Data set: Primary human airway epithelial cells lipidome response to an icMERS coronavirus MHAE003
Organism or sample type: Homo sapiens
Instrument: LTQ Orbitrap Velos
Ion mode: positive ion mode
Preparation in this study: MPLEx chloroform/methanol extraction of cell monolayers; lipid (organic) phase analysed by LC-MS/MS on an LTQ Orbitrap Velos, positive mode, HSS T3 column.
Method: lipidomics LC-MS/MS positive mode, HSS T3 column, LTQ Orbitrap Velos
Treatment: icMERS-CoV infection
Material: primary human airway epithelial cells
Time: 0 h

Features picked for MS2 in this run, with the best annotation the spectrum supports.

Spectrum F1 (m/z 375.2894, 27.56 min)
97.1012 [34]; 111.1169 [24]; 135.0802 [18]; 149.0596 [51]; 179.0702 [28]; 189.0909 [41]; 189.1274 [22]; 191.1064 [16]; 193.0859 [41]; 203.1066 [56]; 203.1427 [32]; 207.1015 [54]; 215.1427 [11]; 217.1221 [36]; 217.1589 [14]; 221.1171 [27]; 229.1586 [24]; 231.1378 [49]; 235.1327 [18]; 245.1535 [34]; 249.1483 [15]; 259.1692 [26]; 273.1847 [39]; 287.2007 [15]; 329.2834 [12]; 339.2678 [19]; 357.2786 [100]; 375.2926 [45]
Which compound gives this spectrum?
The ion is C24H39O3+. Estimated probability 1.00.

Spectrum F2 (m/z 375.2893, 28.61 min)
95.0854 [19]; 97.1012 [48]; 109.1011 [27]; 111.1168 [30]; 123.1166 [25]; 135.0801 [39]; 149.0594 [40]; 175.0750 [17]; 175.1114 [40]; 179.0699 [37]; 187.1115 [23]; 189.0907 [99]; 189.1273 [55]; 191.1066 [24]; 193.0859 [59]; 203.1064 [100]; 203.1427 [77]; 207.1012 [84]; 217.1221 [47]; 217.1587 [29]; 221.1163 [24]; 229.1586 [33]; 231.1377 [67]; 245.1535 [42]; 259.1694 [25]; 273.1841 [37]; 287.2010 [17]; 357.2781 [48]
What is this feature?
Best ion formula, uncertain: C24H39O3+. Estimated probability 0.78.

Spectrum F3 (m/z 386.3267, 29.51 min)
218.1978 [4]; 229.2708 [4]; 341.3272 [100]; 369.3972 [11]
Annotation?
The ion is C22H44NO4+. Estimated probability 0.93.

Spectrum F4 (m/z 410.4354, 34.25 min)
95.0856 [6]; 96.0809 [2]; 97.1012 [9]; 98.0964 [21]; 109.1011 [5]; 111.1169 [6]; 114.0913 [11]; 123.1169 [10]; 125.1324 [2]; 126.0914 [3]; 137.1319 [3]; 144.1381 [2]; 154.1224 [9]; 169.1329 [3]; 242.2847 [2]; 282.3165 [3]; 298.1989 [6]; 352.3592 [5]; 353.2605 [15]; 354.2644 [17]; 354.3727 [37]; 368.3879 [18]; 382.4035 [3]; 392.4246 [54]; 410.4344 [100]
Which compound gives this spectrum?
Likely formula C27H55NO ([M+H]+, ion C27H56NO+). Estimated probability 0.86.

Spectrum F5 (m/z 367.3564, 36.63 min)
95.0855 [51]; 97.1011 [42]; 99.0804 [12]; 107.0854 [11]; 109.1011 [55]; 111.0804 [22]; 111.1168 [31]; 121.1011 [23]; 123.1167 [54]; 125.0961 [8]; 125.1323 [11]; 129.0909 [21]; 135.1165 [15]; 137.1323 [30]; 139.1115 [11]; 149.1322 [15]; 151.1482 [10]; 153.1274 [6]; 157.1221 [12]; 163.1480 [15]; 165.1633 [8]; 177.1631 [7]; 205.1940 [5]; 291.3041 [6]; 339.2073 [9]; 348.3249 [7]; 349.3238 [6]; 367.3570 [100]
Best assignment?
Likely formula C24H46O2 ([M+H]+, ion C24H47O2+). Estimated probability 0.83.

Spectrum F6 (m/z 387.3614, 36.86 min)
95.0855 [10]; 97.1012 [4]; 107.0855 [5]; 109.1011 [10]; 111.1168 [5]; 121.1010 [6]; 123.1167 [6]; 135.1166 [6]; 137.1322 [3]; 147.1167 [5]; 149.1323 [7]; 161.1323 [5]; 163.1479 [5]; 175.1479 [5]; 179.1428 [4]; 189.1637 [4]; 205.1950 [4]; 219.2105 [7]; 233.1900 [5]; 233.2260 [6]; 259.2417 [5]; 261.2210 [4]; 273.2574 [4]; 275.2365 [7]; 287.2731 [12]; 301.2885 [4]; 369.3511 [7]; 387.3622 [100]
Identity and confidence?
The ion is C27H47O+. Likely class: Steroids and steroid derivatives. Estimated probability 1.00.

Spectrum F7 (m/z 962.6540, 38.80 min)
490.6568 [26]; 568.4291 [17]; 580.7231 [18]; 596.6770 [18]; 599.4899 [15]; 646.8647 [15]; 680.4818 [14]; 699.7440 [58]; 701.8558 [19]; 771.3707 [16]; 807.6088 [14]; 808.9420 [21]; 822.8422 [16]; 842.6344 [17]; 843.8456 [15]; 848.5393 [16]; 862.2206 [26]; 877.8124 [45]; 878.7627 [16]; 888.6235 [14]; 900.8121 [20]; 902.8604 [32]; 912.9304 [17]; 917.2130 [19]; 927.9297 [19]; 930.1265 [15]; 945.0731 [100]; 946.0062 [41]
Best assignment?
No annotation.

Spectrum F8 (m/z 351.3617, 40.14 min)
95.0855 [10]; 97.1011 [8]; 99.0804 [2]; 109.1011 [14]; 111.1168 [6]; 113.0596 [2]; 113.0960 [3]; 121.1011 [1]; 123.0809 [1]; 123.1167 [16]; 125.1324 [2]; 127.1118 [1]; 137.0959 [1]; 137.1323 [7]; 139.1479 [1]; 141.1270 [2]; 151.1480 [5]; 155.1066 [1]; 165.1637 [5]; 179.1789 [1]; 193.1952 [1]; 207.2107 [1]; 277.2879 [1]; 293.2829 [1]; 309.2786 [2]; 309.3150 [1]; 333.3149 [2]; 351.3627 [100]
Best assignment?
Best ion formula, uncertain: C24H47O+. Estimated probability 0.74.

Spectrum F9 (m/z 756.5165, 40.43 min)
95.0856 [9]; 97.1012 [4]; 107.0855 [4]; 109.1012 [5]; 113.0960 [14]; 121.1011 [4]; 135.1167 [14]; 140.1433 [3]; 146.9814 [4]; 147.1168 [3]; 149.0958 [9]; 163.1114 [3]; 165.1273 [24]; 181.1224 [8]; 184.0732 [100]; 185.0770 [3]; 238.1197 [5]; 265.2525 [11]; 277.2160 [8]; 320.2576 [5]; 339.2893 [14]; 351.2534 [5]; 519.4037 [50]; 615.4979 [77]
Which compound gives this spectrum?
The ion is C41H75NO9P+. Likely class: Glycerophospholipids. Estimated probability 0.93.

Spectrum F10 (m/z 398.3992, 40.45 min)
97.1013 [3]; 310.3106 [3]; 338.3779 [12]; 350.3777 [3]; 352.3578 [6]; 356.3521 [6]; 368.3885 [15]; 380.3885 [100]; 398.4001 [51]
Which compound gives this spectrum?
Likely formula C25H51NO2 ([M+H]+, ion C25H52NO2+). Estimated probability 0.82.
Possible structures for C25H51NO2 [M+H]+ (probability): N-(3-hydroxypropyl)docosanamide, CCCCCCCCCCCCCCCCCCCCCC(=O)NCCCO (0.35); N-(2-hydroxypropyl)docosanamide, CCCCCCCCCCCCCCCCCCCCCC(=O)NCC(C)O (0.08); something else (0.57)

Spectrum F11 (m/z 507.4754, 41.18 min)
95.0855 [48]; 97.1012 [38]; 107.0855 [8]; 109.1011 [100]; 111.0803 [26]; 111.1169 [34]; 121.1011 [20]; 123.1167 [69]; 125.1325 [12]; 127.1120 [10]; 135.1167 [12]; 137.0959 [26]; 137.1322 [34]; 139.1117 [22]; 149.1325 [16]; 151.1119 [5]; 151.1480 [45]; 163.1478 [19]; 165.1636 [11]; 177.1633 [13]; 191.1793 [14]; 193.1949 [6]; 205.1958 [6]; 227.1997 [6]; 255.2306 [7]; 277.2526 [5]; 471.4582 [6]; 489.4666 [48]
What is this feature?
Fragments: 489.4666 C33H61O2+, 151.1480 C11H19+, 123.1167 C9H15+, 109.1011 C8H13+, 97.1012 C7H13+, 95.0855 C7H11+. The ion is C33H63O3+. Estimated probability 0.98.

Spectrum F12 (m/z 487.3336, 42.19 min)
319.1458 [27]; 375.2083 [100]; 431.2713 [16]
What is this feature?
Likely formula C30H47O3P ([M+H]+, ion C30H48O3P+). Likely class: Benzene and substituted derivatives. Estimated probability 0.98.
Possible structures for C30H47O3P [M+H]+ (probability): CCP(=O)(Oc1ccc(C(C)(C)C)cc1C(C)(C)C)Oc1ccc(C(C)(C)C)cc1C(C)(C)C (in silico) (0.08); bis(2,4-ditert-butyl-6-methylphenyl) hydrogen phosphite, Cc1cc(C(C)(C)C)cc(C(C)(C)C)c1OP(O)Oc1c(C)cc(C(C)(C)C)cc1C(C)(C)C (0.06); bis(2,4-ditert-butylphenyl) ethyl phosphite, CCOP(Oc1ccc(C(C)(C)C)cc1C(C)(C)C)Oc1ccc(C(C)(C)C)cc1C(C)(C)C (0.04); bis(2,6-ditert-butyl-4-methylphenyl) hydrogen phosphite, Cc1cc(C(C)(C)C)c(OP(O)Oc2c(C(C)(C)C)cc(C)cc2C(C)(C)C)c(C(C)(C)C)c1 (0.04); something else (0.78)

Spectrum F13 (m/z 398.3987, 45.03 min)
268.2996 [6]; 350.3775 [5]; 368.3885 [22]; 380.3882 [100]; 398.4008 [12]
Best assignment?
Fragment formulas: 380.3882 C25H50NO+, 368.3885 C24H50NO+, 350.3775 C24H48N+, 268.2996 C18H38N+. Likely formula C25H51NO2 ([M+H]+, ion C25H52NO2+). Estimated probability 0.91.

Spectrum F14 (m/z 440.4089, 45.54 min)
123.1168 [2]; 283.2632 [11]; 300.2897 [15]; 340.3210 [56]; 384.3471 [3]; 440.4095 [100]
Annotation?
Likely formula C27H53NO3 ([M+H]+, ion C27H54NO3+). Estimated probability 0.94.
Possible structures for C27H53NO3 [M+H]+ (probability): CCCCCCCCCCCCCCCC(=O)OCCN1C(C)(C)CC(O)CC1(C)C (in silico) (0.20); something else (0.80)

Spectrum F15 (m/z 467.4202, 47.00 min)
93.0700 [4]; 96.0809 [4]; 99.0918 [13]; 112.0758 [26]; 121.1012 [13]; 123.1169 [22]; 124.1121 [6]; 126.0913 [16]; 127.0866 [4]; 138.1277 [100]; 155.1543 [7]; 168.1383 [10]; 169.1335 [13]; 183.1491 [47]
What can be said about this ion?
Fragment formulas: 183.1491 C10H19N2O+, 138.1277 C9H16N+. The ion is C28H55N2O3+. Likely class: Fatty Acyls. Estimated probability 0.95.

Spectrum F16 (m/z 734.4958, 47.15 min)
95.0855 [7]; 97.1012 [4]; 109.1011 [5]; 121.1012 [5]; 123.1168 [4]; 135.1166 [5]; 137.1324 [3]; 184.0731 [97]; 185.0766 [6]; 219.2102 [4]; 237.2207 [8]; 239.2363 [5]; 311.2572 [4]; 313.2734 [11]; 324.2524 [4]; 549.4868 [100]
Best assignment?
Level 3: PS 32:1 | C38H72NO10P | [M+H]+.

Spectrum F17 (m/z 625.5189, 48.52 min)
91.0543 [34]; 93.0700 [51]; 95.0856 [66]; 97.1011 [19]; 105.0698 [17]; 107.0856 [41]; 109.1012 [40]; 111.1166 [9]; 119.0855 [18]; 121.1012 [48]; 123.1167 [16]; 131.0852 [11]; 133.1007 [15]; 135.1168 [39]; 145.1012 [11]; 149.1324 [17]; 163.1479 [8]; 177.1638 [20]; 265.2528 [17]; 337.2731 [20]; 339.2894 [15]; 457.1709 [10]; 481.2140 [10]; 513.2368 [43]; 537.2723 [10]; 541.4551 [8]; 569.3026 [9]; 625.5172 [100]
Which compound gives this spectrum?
Best ion formula, uncertain: C41H69O4+.

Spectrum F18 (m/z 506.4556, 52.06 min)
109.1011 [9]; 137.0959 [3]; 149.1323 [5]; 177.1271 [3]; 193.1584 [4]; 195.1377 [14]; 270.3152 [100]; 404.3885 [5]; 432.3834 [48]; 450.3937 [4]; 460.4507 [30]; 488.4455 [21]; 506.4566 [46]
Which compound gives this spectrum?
Assigned ions: 432.3834 C28H50NO2+, 270.3152 C18H40N+. Likely formula C32H59NO3 ([M+H]+, ion C32H60NO3+). Estimated probability 0.99.

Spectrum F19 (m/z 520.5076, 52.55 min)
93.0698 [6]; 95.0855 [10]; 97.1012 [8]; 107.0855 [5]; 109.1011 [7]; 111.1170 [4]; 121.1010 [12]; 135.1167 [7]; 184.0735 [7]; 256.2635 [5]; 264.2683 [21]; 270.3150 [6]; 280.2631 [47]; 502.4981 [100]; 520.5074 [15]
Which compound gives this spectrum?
Main product ions: 502.4981 C34H64NO+, 280.2631 C18H34NO+, 264.2683 C18H34N+. The ion is C34H66NO2+. Likely class: Sphingolipids. Estimated probability 1.00.

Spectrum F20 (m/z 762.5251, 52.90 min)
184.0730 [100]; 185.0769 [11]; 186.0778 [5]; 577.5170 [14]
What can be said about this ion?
Likely formula C40H76NO10P ([M+H]+, ion C40H77NO10P+). Likely class: Glycerophospholipids. Estimated probability 1.00.

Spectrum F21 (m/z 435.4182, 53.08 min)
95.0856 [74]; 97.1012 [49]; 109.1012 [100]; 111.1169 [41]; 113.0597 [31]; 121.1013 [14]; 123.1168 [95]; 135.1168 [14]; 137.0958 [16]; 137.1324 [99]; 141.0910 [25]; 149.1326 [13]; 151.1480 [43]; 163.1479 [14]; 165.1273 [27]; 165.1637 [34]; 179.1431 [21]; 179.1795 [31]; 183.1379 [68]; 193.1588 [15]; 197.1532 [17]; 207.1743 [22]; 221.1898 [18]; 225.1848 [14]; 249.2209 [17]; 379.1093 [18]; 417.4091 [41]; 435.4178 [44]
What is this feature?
The ion is C29H55O2+. Estimated probability 0.93.

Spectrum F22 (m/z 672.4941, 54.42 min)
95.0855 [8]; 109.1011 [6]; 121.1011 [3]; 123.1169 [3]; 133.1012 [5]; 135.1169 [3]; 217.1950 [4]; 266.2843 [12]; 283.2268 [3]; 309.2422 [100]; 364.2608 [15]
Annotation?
Fragments: 309.2422 C19H33O3+, 266.2843 C18H36N+, 109.1011 C8H13+, 95.0855 C7H11+. The ion is C37H71NO7P+. Likely class: Glycerophospholipids. Estimated probability 0.99.
